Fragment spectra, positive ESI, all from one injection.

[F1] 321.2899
{149.1074, 396} "C9H13N2+"
{303.2795, 999} "C20H35N2+ (loss of H2O)"
{321.2901, 891} "precursor"
The ion is C20H37N2O+. (p = 1.00). tR 8.5 min.

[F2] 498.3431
{83.0862, 79} "C6H11+"
{95.0497, 74} "C6H7O+"
{107.0860, 51} "C8H11+"
{111.0445, 45} "C6H7O2+"
{125.0964, 62} "C8H13O+"
{149.0962, 58} "C10H13O+"
{153.1274, 65} "C10H17O+"
{163.1119, 87} "C11H15O+"
{181.1223, 82} "C11H17O2+"
{189.1124, 52} "C9H17O4+"
{191.1066, 65} "C12H15O2+"
{193.1225, 128} "C12H17O2+"
{211.1329, 239} "C12H19O3+"
{223.1331, 115} "C13H19O3+"
{227.1279, 83} "C12H19O4+"
{275.2006, 181} "C18H27O2+"
{293.2111, 999} "C18H29O3+"
{311.2216, 311} "C18H31O4+"
The ion is C27H48NO7+. (p = 0.91). tR 8.5 min.

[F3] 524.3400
{95.0861, 56} "C7H11+"
{104.0533, 252} "C4H10NS+"
{107.0860, 63} "C8H11+"
{133.0320, 176} "C5H9O2S+"
{133.1013, 56} "C10H13+"
{135.1170, 64} "C10H15+"
{147.1168, 63} "C11H15+"
{150.0585, 802} "C5H12NO2S+"
{161.1324, 63} "C12H17+"
{211.1483, 78} "C16H19+"
{215.1796, 91} "C16H23+"
{225.1641, 70} "C17H21+"
{229.1591, 87} "C16H21O+"
{297.2215, 59} "C21H29O+"
{321.2578, 308}
{339.2684, 416} "C24H35O+"
{488.3194, 999} "C29H46NO3S+ (loss of 2 H2O)"
{506.3294, 83} "C29H48NO4S+ (loss of H2O)"
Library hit: Met-DCA; C29H49NO5S; [M+H]+; CSCCC(NC(=O)CCC(C)C1CCC2C3CCC4CC(O)CCC4(C)C3CC(O)C12C)C(=O)O. Alternative with the same formula: Met-HDCA (CSCCC(NC(=O)CCC(C)C1CCC2C3CC(O)C4CC(O)CCC4(C)C3CCC12C)C(=O)O). tR 8.5 min.

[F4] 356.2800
{76.0400, 999} "C2H6NO2+"
{81.0705, 149} "C6H9+"
{83.0862, 97} "C6H11+"
{93.0704, 53} "C7H9+"
{95.0861, 147} "C7H11+"
{97.1017, 85} "C7H13+"
{107.0860, 51} "C8H11+"
{109.1016, 93} "C8H13+"
{121.1015, 83} "C9H13+"
{123.1171, 47} "C9H15+"
{133.1013, 36} "C10H13+"
{135.1170, 63} "C10H15+"
{149.1326, 53} "C11H17+"
{245.2264, 44} "C18H29+"
{263.2369, 69} "C18H31O+ (loss of C2H7NO3)"
{281.2474, 33}
{338.2691, 59} "C20H36NO3+ (loss of H2O)"
{356.2795, 102} "precursor"
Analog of 3-hydroxyhexadecanoyl glycine (CCCCCCCCCCCCCC(O)CC(=O)NCC(=O)O); mass difference +26.0157, +C2H2. Formula C20H37NO4, [M+H]+. Reads as C2H2 more (two carbons and a double bond). Treat the relationship as a lead only. tR 8.6 min.

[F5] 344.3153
{79.0548, 26}
{81.0705, 60} "C6H9+"
{82.0658, 35}
{83.0862, 35}
{85.1018, 26}
{93.0704, 23}
{95.0861, 72} "C7H11+"
{102.0555, 77} "C4H8NO2+"
{109.1018, 39}
{162.0762, 126}
{242.2481, 34}
{278.2842, 196} "C19H36N+ (loss of CH6O3)"
{288.2687, 65}
{290.2846, 77} "C20H36N+ (loss of 3 H2O)"
{291.2674, 23}
{306.2797, 100}
{308.2948, 999} "C20H38NO+ (loss of 2 H2O)"
{326.3058, 76} "C20H40NO2+ (loss of H2O)"
Ion C20H42NO3+, likely [M+H]+ of C20H41NO3; structure open. (p = 0.95). tR 8.6 min.

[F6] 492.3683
{95.0859, 76} "C7H11+"
{103.0395, 167} "C4H7O3+"
{107.0860, 55} "C8H11+"
{109.1015, 61} "C8H13+"
{118.0866, 581} "C5H12NO2+"
{121.1013, 69} "C9H13+"
{135.1172, 61} "C10H15+"
{159.1168, 70} "C12H15+"
{161.1329, 68} "C12H17+"
{200.1277, 75} "C10H18NO3+"
{211.1481, 67} "C16H19+"
{215.1804, 104} "C16H23+"
{225.1638, 63} "C17H21+"
{229.1592, 68} "C16H21O+"
{321.2577, 189}
{339.2682, 273}
{456.3476, 999} "C29H46NO3+ (loss of 2 H2O)"
{474.3632, 58}
[M+H]+ of C29H49NO5: Val-UDCA, CC(C)C(NC(=O)CCC(C)C1CCC2C3C(O)CC4CC(O)CCC4(C)C3CCC12C)C(=O)O, or an isomer much like it. Likely class: Steroids and steroid derivatives. (p = 0.92). tR 8.6 min.

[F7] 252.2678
{79.0548, 8} "C6H7+"
{81.0705, 112} "C6H9+"
{82.0437, 7}
{83.0862, 26} "C6H11+"
{84.0814, 8} "C5H10N+"
{86.0969, 12} "C5H12N+"
{93.0707, 11} "C7H9+"
{95.0861, 129} "C7H11+"
{97.1016, 18} "C7H13+"
{107.0859, 7} "C8H11+"
{109.1014, 43} "C8H13+"
{136.0624, 24}
{151.1473, 7}
{184.8152, 7}
{211.1450, 32}
{234.1486, 13}
{252.2688, 999} "precursor"
The ion is C17H34N+. (p = 1.00). tR 8.8 min.

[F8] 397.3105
{81.0706, 171} "C6H9+"
{93.0705, 135} "C7H9+"
{95.0861, 207} "C7H11+"
{97.1019, 161} "C7H13+"
{107.0860, 139} "C8H11+"
{119.0859, 121} "C9H11+"
{133.1015, 130} "C10H13+"
{135.1170, 135} "C10H15+"
{145.1014, 195} "C11H13+"
{147.1172, 159} "C11H15+"
{159.1168, 157} "C12H15+"
{161.1326, 123} "C12H17+"
{187.1484, 130} "C14H19+"
{213.1637, 186} "C16H21+"
{241.1954, 124} "C18H25+"
{255.2110, 293} "C19H27+"
{379.3165, 242}
{397.3085, 999} "precursor"
The ion is C27H41O2+. (p = 0.97). tR 8.8 min.

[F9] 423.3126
{81.0705, 109} "C6H9+"
{95.0861, 148}
{107.0859, 153} "C8H11+"
{109.1017, 108} "C8H13+"
{121.1015, 125} "C9H13+"
{145.1013, 154} "C11H13+"
{147.1169, 112} "C11H15+"
{149.0963, 257}
{159.1169, 121} "C12H15+"
{173.1325, 107} "C13H17+"
{187.1482, 114}
{189.1275, 128} "C13H17O+"
{201.1639, 115}
{337.2527, 110} "C24H33O+ (loss of CH10O4)"
{357.2789, 328} "C24H37O2+ (loss of CH6O3)"
{369.2790, 999} "C25H37O2+ (loss of 3 H2O)"
{387.2903, 155} "C25H39O3+ (loss of 2 H2O)"
{423.3171, 181}
[M+H]+ of C25H42O5; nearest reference COC(=O)CCC(C)C1CCC2C3C(O)C(O)C4CC(O)CCC4(C)C3CCC12C, or a close isomer. The spectrum does not separate it from Cholic Acid, Methyl Ester (COC(=O)CCC(C)C1CCC2C3C(O)CC4CC(O)CCC4(C)C3CC(O)C12C). Class: Lipids and lipid-like molecules > Steroids and steroid derivatives. tR 8.9 min.

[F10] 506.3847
{81.0706, 56} "C6H9+"
{86.0971, 437} "C5H12N+"
{95.0861, 55} "C7H11+"
{107.0859, 63} "C8H11+"
{121.1015, 54} "C9H13+"
{132.1021, 654} "C6H14NO2+"
{135.1171, 70} "C10H15+"
{147.1168, 55} "C11H15+"
{161.1325, 62} "C12H17+"
{211.1482, 75} "C16H19+"
{214.1439, 71} "C11H20NO3+"
{215.1796, 105} "C16H23+"
{225.1639, 53} "C17H21+"
{229.1590, 67} "C16H21O+"
{321.2578, 246}
{339.2685, 340}
{470.3633, 999} "C30H48NO3+ (loss of 2 H2O)"
{488.3750, 71} "C30H50NO4+ (loss of H2O)"
Ion C30H52NO5+, likely [M+H]+ of C30H51NO5; structure open. Likely class: Steroids and steroid derivatives. (p = 0.99). tR 9.0 min.
Chance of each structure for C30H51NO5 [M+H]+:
  leucinodeoxycholic acid, CC(C)CC(NC(=O)CCC(C)C1CCC2C3CCC4CC(O)CCC4(C)C3CC(O)C12C)C(=O)O 0.49
  Ile-DCA, CCC(C)C(NC(=O)CCC(C)C1CCC2C3CCC4CC(O)CCC4(C)C3CC(O)C12C)C(=O)O 0.11
  Leucine conjugated chenodeoxycholic acid, CC(C)CC(NC(=O)CCC(C)C1CCC2C3C(O)CC4CC(O)CCC4(C)C3CCC12C)C(=O)O 0.03
  other 0.37

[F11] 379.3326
{81.0707, 7}
{93.0704, 7}
{95.0863, 6}
{99.0808, 6}
{149.1079, 6}
{151.0871, 6}
{217.1593, 7}
{317.2950, 44} "C21H37N2+ (loss of C2H6O2)"
{331.3109, 128} "C22H39N2+ (loss of CH4O2)"
{343.3108, 8}
{361.3215, 273} "C23H41N2O+ (loss of H2O)"
{379.3321, 999} "precursor"
The ion is C23H43N2O2+. (p = 1.00). tR 9.0 min.

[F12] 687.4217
{81.0710, 37}
{86.0971, 622} "C5H12N+"
{116.0709, 85} "C5H10NO2+"
{142.0866, 49} "C7H12NO2+"
{168.1394, 43} "C10H18NO+"
{186.1490, 215} "C10H20NO2+"
{196.1334, 999} "C11H18NO2+"
{214.1440, 584} "C11H20NO3+"
{244.1185, 184} "C11H18NO5+"
{293.2121, 35}
{337.1800, 36}
{339.1922, 80} "C17H27N2O5+"
{344.1701, 81} "C16H26NO7+"
{357.2038, 104} "C17H29N2O6+"
{375.2132, 87}
{457.2552, 72} "C22H37N2O8+"
{557.3091, 74}
{670.3904, 183} "C33H56N3O11+ (loss of NH3)"
Ion C33H59N4O11+, likely [M+NH4]+ of C33H55N3O11; structure open. Likely class: Peptidomimetics. (p = 0.90). tR 9.0 min.
Chance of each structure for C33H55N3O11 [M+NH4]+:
  CC(C)C1OC(=O)C(C(C)C)N(C)C(=O)C(C(C)C)OC(=O)C(C(C)C(=O)O)N(C)C(=O)C(C(C)C)OC(=O)C(C(C)C)N(C)C1=O (in silico) 0.20
  CC(C)C1OC(=O)C(C(C)C)N(C)C(=O)C(C(C)C)OC(=O)C(C(C)C)N(C)C(=O)C(C(C)C(=O)O)OC(=O)C(C(C)C)N(C)C1=O (in silico) 0.03
  other 0.77

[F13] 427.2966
{81.0706, 43} "C6H9+"
{83.0863, 22}
{89.0603, 30}
{93.0704, 24}
{95.0860, 47} "C7H11+"
{109.1016, 52} "C8H13+"
{121.1015, 26} "C9H13+"
{133.0865, 19}
{149.0963, 105} "C10H13O+"
{159.0918, 26} "C10H11N2+"
{159.1168, 21}
{171.0918, 60} "C11H11N2+"
{255.1856, 102} "C17H23N2+"
{271.1805, 136} "C17H23N2O+"
{381.2916, 28} "C25H37N2O+ (loss of CH2O2)"
{391.2744, 87} "C26H35N2O+ (loss of 2 H2O)"
{409.2848, 612} "C26H37N2O2+ (loss of H2O)"
{427.2952, 999} "precursor"
The ion is C26H39N2O3+. (p = 0.97). tR 9.0 min.

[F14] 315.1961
{81.0706, 67}
{95.0861, 68}
{107.0858, 35}
{109.1015, 44}
{121.1014, 31}
{131.0857, 36} "C10H11+"
{145.0648, 33} "C10H9O+"
{147.0805, 46} "C10H11O+"
{171.0805, 31} "C12H11O+"
{187.1119, 999} "C13H15O+"
{199.1119, 80} "C14H15O+"
{213.1275, 53} "C15H17O+"
{227.1432, 73} "C16H19O+ (loss of C4H8O2)"
{251.1797, 28} "C19H23+ (loss of CH2O2 + H2O)"
{269.1900, 105} "C19H25O+ (loss of CH2O2)"
{279.2321, 75}
{297.2984, 29}
{315.1956, 757} "precursor"
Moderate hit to 1,4a-dimethyl-9-oxo-7-propan-2-yl-3,4,10,10a-tetrahydro-2H-phenanthrene-1-carboxylic acid, CC(C)c1ccc2c(c1)C(=O)CC1C(C)(C(=O)O)CCCC21C; C20H26O3 as [M+H]+. The formula is firmer than the structure. Class: Lipids and lipid-like molecules / Prenol lipids. tR 9.1 min.

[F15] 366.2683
{81.0705, 260} "C6H9+"
{82.0738, 57}
{83.0862, 91} "C6H11+"
{95.0861, 315} "C7H11+"
{96.0893, 89}
{97.1017, 73} "C7H13+"
{99.0809, 53} "C6H11O+"
{105.9961, 74} "C2H4NO2S+"
{109.1016, 197} "C8H13+"
{110.1049, 61}
{123.1171, 103} "C9H15+"
{124.0066, 585} "C2H6NO3S+"
{262.2245, 97}
{266.2843, 146} "C18H36N+ (loss of H4O4S)"
{268.1906, 98}
{280.2349, 100}
{348.2567, 999} "C18H38NO3S+ (loss of H2O)"
{366.2672, 372} "precursor"
Ion C18H40NO4S+, likely [M+H]+ of C18H39NO4S; structure open. Likely class: Organic sulfonic acids and derivatives. (p = 0.94). tR 9.1 min.
Chance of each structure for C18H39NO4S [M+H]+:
  2-amino-3-hydroxy-octadecane-1-sulfonate, CCCCCCCCCCCCCCCC(O)C(N)CS(=O)(=O)O 0.49
  other 0.51

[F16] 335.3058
{149.1075, 558} "C9H13N2+"
{205.1224, 27}
{219.1380, 47}
{317.2952, 999} "C21H37N2+ (loss of H2O)"
{335.3057, 907} "precursor"
The ion is C21H39N2O+. (p = 0.99). tR 9.1 min.

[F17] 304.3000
{91.0548, 421} "C7H7+"
{212.2374, 266} "C14H30N+ (loss of C7H8)"
{304.3000, 999} "precursor"
The ion is C21H38N+. Likely class: Benzene and substituted derivatives. (p = 1.00). tR 9.1 min.

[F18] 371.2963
{81.0705, 262} "C6H9+"
{93.0704, 170} "C7H9+"
{95.0861, 259} "C7H11+"
{97.0653, 157} "C6H9O+"
{107.0859, 203} "C8H11+"
{109.1016, 184} "C8H13+"
{119.0858, 160} "C9H11+"
{121.1015, 241} "C9H13+"
{133.1013, 157} "C10H13+"
{135.1170, 284} "C10H15+"
{147.1169, 189} "C11H15+"
{161.0962, 215} "C11H13O+"
{175.1120, 185} "C12H15O+"
{175.1481, 241} "C13H19+"
{217.1587, 218} "C15H21O+"
{235.1693, 999} "C15H23O2+"
{353.2475, 282}
{371.2960, 484} "precursor"
Ion C25H39O2+, likely [M+H-2H2O]+ of C25H42O4; structure open. Likely class: Steroids and steroid derivatives. (p = 0.81). tR 9.1 min.
Chance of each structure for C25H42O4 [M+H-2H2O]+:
  Homochenodeoxycholic acid, CC(CCCC(=O)O)C1CCC2C3C(O)CC4CC(O)CCC4(C)C3CCC12C 0.07
  CC(CC(C)C1CCC2C3C(O)CC4CC(O)CCC4(C)C3CCC12C)C(=O)O 0.06
  CC(CCC(=O)O)C1CCCC2C3C(O)CC4CC(O)CCC4(C)C3CCC12C 0.05
  other 0.82

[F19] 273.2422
{81.0706, 740} "C6H9+"
{83.0862, 906} "C6H11+"
{85.1018, 319} "C6H13+"
{93.0704, 348} "C7H9+"
{95.0861, 651} "C7H11+"
{97.0653, 355} "C6H9O+"
{97.1017, 720} "C7H13+"
{107.0860, 453} "C8H11+"
{109.1016, 421} "C8H13+"
{121.1015, 612} "C9H13+"
{123.1172, 310} "C9H15+"
{125.0963, 320} "C8H13O+"
{135.1170, 763} "C10H15+"
{139.1118, 317} "C9H15O+"
{149.1326, 685} "C11H17+"
{163.1481, 382}
{219.2108, 999} "C16H27+ (loss of 3 H2O)"
{237.2214, 588} "C16H29O+ (loss of 2 H2O)"
Ion C16H33O3+, likely [M+H]+ of C16H32O3; structure open. Likely class: Fatty Acyls. (p = 0.98). tR 9.2 min.
Chance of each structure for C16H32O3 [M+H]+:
  16-hydroxypalmitic acid, O=C(O)CCCCCCCCCCCCCCCO 0.15
  other 0.85

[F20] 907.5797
{155.0104, 46} "C3H8O5P+"
{216.0631, 25}
{282.2790, 76} "C18H36NO+"
{313.2737, 999} "C19H37O3+"
{393.2400, 70}
{436.2824, 256} "C21H43NO6P+"
{454.2931, 376} "C21H45NO7P+"
{907.5764, 33} "precursor"
The ion is C42H89N2O14P2+. Likely class: Glycerophospholipids. (p = 0.99). tR 9.2 min.

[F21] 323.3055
{109.0765, 515} "C6H9N2+"
{264.2686, 38}
{305.2952, 999} "C20H37N2+ (loss of H2O)"
{323.3058, 483} "precursor"
The ion is C20H39N2O+. (p = 0.99). tR 9.3 min.

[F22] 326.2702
{81.0706, 469} "C6H9+"
{83.0862, 483} "C6H11+"
{95.0861, 575} "C7H11+"
{97.1017, 656} "C7H13+"
{109.1015, 395} "C8H13+"
{111.1172, 233} "C8H15+"
{121.1015, 332} "C9H13+"
{123.1172, 183} "C9H15+"
{135.1170, 328} "C10H15+"
{137.1324, 157} "C10H17+"
{149.1328, 230} "C11H17+"
{233.2264, 524} "C17H29+ (loss of C2H7NO3)"
{251.2370, 435} "C17H31O+ (loss of C2H5NO2)"
{266.2843, 859}
{280.2635, 999} "C18H34NO+ (loss of CH2O2)"
{285.2987, 187}
{298.2742, 694} "C18H36NO2+ (loss of CO)"
{326.2689, 269} "precursor"
The ion is C19H36NO3+. Likely class: Carboxylic acids and derivatives. (p = 1.00). tR 9.3 min.

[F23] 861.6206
{88.0400, 38}
{95.0861, 37}
{97.1017, 43} "C7H13+"
{106.0504, 483} "C3H8NO3+"
{116.0346, 75} "C4H6NO3+"
{145.0610, 833} "C5H9N2O3+"
{163.0717, 122} "C5H11N2O4+"
{187.0716, 43} "C7H11N2O4+"
{231.0288, 72} "C12H7O5+"
{233.2273, 39}
{251.2370, 76} "C17H31O+"
{280.2639, 224} "C18H34NO+"
{298.2742, 292} "C18H36NO2+"
{308.2581, 38}
{326.2692, 999} "C19H36NO3+"
{395.2906, 168} "C22H39N2O4+"
{413.3012, 915} "C22H41N2O5+"
{431.3118, 86} "C22H43N2O6+"
The ion is C44H85N4O12+. Likely class: Carboxylic acids and derivatives. (p = 0.98). tR 9.3 min.

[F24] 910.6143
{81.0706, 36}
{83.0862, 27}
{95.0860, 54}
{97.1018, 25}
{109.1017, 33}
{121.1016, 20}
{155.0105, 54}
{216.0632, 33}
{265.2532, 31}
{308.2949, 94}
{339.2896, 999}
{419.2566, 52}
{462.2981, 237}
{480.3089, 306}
Unknown. tR 9.3 min.

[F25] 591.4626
{81.0706, 999} "C6H9+"
{93.0706, 519} "C7H9+"
{95.0861, 862} "C7H11+"
{97.1017, 643} "C7H13+"
{99.0810, 571} "C6H11O+"
{105.0704, 452} "C8H9+"
{107.0861, 500} "C8H11+"
{109.1017, 591} "C8H13+"
{119.0858, 510} "C9H11+"
{121.1013, 548} "C9H13+"
{125.0965, 512} "C8H13O+"
{277.2170, 503} "C18H29O2+"
{387.3278, 523} "C26H43O2+"
{459.3489, 678} "C29H47O4+"
{555.4440, 576} "C36H59O4+ (loss of 2 H2O)"
{573.3776, 753}
{573.4561, 491}
{591.4709, 743}
The ion is C36H63O6+. (p = 0.99). tR 9.3 min.

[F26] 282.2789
{81.0706, 258} "C6H9+"
{83.0862, 509} "C6H11+"
{93.0705, 124} "C7H9+"
{95.0861, 304} "C7H11+"
{97.0654, 141} "C6H9O+"
{97.1017, 482} "C7H13+"
{100.0762, 168} "C5H10NO+"
{107.0860, 142} "C8H11+"
{109.1016, 195} "C8H13+"
{111.0809, 152} "C7H11O+"
{111.1172, 240} "C8H15+"
{114.0917, 194} "C6H12NO+"
{121.1015, 230} "C9H13+"
{135.1170, 281} "C10H15+"
{149.1326, 197} "C11H17+"
{247.2421, 378} "C18H31+ (loss of H2O + NH3)"
{265.2527, 329} "C18H33O+ (loss of NH3)"
{282.2792, 999} "precursor"
The ion is C18H36NO+. Likely class: Fatty Acyls. (p = 1.00). tR 9.3 min.

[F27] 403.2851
{105.0685, 117}
{107.0841, 117}
{145.0993, 228}
{147.1169, 496} "C11H15+"
{157.1014, 117} "C12H13+"
{159.1170, 157} "C12H15+"
{161.1326, 206} "C12H17+"
{197.1326, 144} "C15H17+"
{199.1482, 146} "C15H19+"
{213.1639, 161} "C16H21+"
{243.1380, 431} "C16H19O2+"
{245.1537, 117} "C16H21O2+"
{307.2418, 305} "C23H31+ (loss of C2H8O4)"
{335.2370, 461} "C24H31O+ (loss of CH8O3)"
{339.2684, 275} "C24H35O+ (loss of CH2O2 + H2O)"
{353.2476, 999} "C24H33O2+ (loss of CH6O2)"
{385.2737, 286} "C25H37O3+ (loss of H2O)"
{403.2855, 596} "precursor"
The ion is C25H39O4+. Likely class: Steroids and steroid derivatives. (p = 0.99). tR 9.4 min.

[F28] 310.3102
{79.0549, 53} "C6H7+"
{81.0706, 109} "C6H9+"
{82.0658, 43} "C5H8N+"
{83.0862, 72} "C6H11+"
{93.0704, 42} "C7H9+"
{94.0657, 28} "C6H8N+"
{95.0861, 58} "C7H11+"
{97.1018, 94} "C7H13+"
{107.0860, 40} "C8H11+"
{109.1017, 31} "C8H13+"
{121.1016, 28} "C9H13+"
{125.0964, 60} "C8H13O+"
{150.1279, 118} "C10H16N+"
{250.2529, 40} "C17H32N+ (loss of C3H8O)"
{280.3001, 131} "C19H38N+ (loss of CH2O)"
{292.2276, 94}
{292.3000, 104} "C20H38N+ (loss of H2O)"
{310.3107, 999} "precursor"
The ion is C20H40NO+. (p = 0.98). tR 9.4 min.

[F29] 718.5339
{85.1019, 464} "C6H13+"
{87.0447, 169} "C4H7O2+"
{89.0603, 999} "C4H9O2+"
{99.1174, 41} "C7H15+"
{103.0758, 67} "C5H11O2+"
{117.0914, 47} "C6H13O2+"
{131.0705, 57} "C6H11O3+"
{133.0862, 794} "C6H13O3+"
{141.1636, 24}
{175.0967, 44} "C8H15O4+"
{177.1124, 253} "C8H17O4+"
{199.2058, 43} "C13H27O+"
{221.1383, 49} "C10H21O5+"
{243.2323, 41} "C15H31O2+"
{279.2329, 20}
{283.1753, 26}
{503.3059, 81} "C22H47O12+"
{701.5043, 21}
Ion C35H76NO13+, likely [M+NH4]+ of C35H72O13; structure open. Likely class: Organooxygen compounds. (p = 0.96). tR 9.4 min.
Chance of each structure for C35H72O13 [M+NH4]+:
  CCCCCCCCCCCOCCOCCOCCOCCOCCOCCOCCOCCOCCOCCOCCOCCO 0.48
  other 0.52

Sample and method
Sample origin: Mus musculus
Mass spectrometer: Q Exactive
Study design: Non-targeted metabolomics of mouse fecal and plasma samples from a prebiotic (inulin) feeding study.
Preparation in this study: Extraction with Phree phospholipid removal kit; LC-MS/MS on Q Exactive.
Run details: material: feces; extract: Phree phospholipid removal kit; treatment: inulin prebiotic
Title: Plasma and Fecal Samples
